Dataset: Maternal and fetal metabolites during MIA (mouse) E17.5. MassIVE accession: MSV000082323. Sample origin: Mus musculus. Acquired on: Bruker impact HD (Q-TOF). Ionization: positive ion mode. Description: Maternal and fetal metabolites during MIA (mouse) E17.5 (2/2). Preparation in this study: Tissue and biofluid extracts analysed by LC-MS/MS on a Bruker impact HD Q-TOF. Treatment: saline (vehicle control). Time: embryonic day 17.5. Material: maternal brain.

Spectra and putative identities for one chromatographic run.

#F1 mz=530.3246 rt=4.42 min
high (25-100%): 530.3240 [C27H49NO7P+ precursor] / 389.3074 [C25H41O3+] | mid (5-25%): 512.3159 [C27H47NO6P+ loss of H2O] / 390.3112 | low (0-5%): 358.3124 [C24H40NO+] / 513.3196 / 315.2749 / 487.2871 / 469.2713 [C25H42O6P+ loss of C2H7NO] / 391.3066 / 527.3801 / 514.3295 / 198.0533 [C5H13NO5P+] / 216.0611 / 528.3798 / 317.0352 / 390.2343 / 486.4546 / 121.0651 / 313.1455 / 470.2771 / 476.6707 / 520.7694 / 248.0671 / 321.0035 / 366.6506 / 157.1033 / 187.1497 / 193.1427 / 425.2390 / 437.6753 / 438.0315 / 166.1323 / 216.1371 / 325.2933 / 339.0454
Assignment: Lipid: LPE 22:4 (C27H48NO7P, [M+H]+).

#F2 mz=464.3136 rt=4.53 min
high (25-100%): 464.3145 [C23H47NO6P+ precursor] / 292.3011 [C20H38N+] | mid (5-25%): 310.3105 [C20H40NO+] / 446.3028 [C23H45NO5P+ loss of H2O] | low (0-5%): 155.0085 / 293.3028 / 198.0554 / 390.2805 / 447.3109 / 311.3175 / 292.2554 / 142.0282 / 97.1013 / 173.0246 / 421.2668 / 367.2694 / 292.9335 / 294.3116 / 367.1760 / 422.2632 / 425.2198 / 306.1662 / 358.3673 / 202.9827 / 401.1741 / 461.2159 / 229.0575 / 115.0554 / 258.9234 / 448.4793 / 129.0658 / 380.2929 / 391.7808 / 110.1059 / 121.0995 / 158.0986
Assignment: C23H46NO6P, [M+H]+: LPE O-18:2 or an isomer (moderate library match).

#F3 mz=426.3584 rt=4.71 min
high (25-100%): 426.3585 [C25H48NO4+ precursor] | mid (5-25%): 85.0282 [C4H5O2+] | low (0-5%): 367.2872 / 255.1614 / 83.0875 / 111.1172 [C8H15+] / 247.2416 [C18H31+] / 144.9399 / 384.9210 / 292.9948 / 316.9997 / 265.2522 [C18H33O+] / 424.7302 / 129.0784 / 135.1146 / 394.0077 / 406.4308 / 163.1086 / 165.1667 / 360.1270 / 249.2398 / 406.7409 / 205.1429 / 237.2576 / 270.1314 / 385.8927 / 415.9421 / 139.0144 / 169.0210 / 271.1399 / 280.9839 / 311.2229 / 191.1776 / 403.1873 / 410.4225 / 158.0550
Assignment: The ion is C25H48NO4+.

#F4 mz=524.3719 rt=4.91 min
high (25-100%): 184.0744 [C5H15NO4P+] / 524.3720 [C26H55NO7P+ precursor] | mid (5-25%): 125.0014 / 185.0778 | low (0-5%): 341.3057
Assignment: The ion is C26H55NO7P+.

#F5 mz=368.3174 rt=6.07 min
high (25-100%): 368.3142 [C22H42NO3+ precursor] / 86.0599 [C4H8NO+] | mid (5-25%): 104.0711 [C4H10NO2+] / 87.0437 [C4H7O2+] / 265.2543 [C18H33O+] / 340.1278 / 344.1688 / 104.0533 / 322.1061 / 303.1883 / 211.2019 / 361.8345 / 337.1183 / 356.1957 / 183.0108 / 347.3411 / 155.0343 / 278.0966 / 305.2153 / 324.8479 / 358.1188 / 364.6829 / 145.0208 / 189.0037 / 336.8982 | low (0-5%): 206.9720 / 309.2797 [C20H37O2+ loss of C2H5NO] / 331.9878 / 335.0724 / 323.0243 / 325.2181 / 331.2249 / 349.2570 / 218.1949 / 247.0714 / 307.2568
Assignment: Likely formula C22H41NO3 ([M+H]+, ion C22H42NO3+). Class: Carboxylic acids and derivatives.

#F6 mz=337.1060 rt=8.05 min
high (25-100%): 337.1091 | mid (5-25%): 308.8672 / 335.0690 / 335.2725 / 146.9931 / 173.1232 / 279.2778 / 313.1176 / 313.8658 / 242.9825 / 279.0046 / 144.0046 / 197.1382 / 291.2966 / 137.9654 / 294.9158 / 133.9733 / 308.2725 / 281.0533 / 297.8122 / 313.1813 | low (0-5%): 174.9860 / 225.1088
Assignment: Not annotated.

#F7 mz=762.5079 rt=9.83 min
high (25-100%): 621.4921 [C37H68NO4P+•] / 622.4918 / 762.5085 [C43H73NO8P+ precursor] | mid (5-25%): 623.4891 / 117.0685 / 760.5756 / 311.2520 / 163.1562 / 169.1009 [C13H13+] / 185.0325 | low (0-5%): 111.0798 [C7H11O+] / 113.0592 [C6H9O2+] / 702.6370 / 161.1336 [C12H17+] / 468.1165 / 621.4036 / 684.0592 / 82.0711 / 237.2233 / 705.4789 / 87.0407 / 184.0750 / 121.1037 / 354.2827 / 373.7693 / 405.3460 / 760.3009 / 138.0973 / 156.0955 / 183.1006 / 363.7998 / 625.7724 / 702.5480 / 101.0975 / 275.2042 / 446.7101
Assignment: PE 38:7, C43H72NO8P, [M+H]+; phosphatidylethanolamine by its class-specific fragments.

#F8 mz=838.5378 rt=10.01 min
high (25-100%): 697.5189 / 838.5430 [C49H77NO8P+ precursor] / 698.5164 | mid (5-25%): 699.5230 / 808.0077 / 695.4940 / 143.0855 [C11H11+] / 147.1196 / 119.0853 [C9H11+] / 131.0840 / 837.0259 / 385.2815 / 793.5009 / 219.1106 / 300.1010 / 155.0571 / 441.2657 [C27H37O5+] / 123.1174 [C9H15+] / 697.3945 / 354.2860 | low (0-5%): 572.4248 [C35H59NO3P+] / 140.0693 / 163.1127 [C11H15O+] / 88.0388 [C3H6NO2+] / 175.1079 / 314.1891 [C16H29NO3P+] / 836.0136 / 133.0980 / 149.1300 / 175.1496 / 181.0255 [C5H10O5P+] / 184.8878 / 834.8279 / 836.5465 / 93.0709 [C7H9+] / 188.1214
Assignment: [M+H]+ of PE 44:11, C49H76NO8P (rule-based lipid annotation).
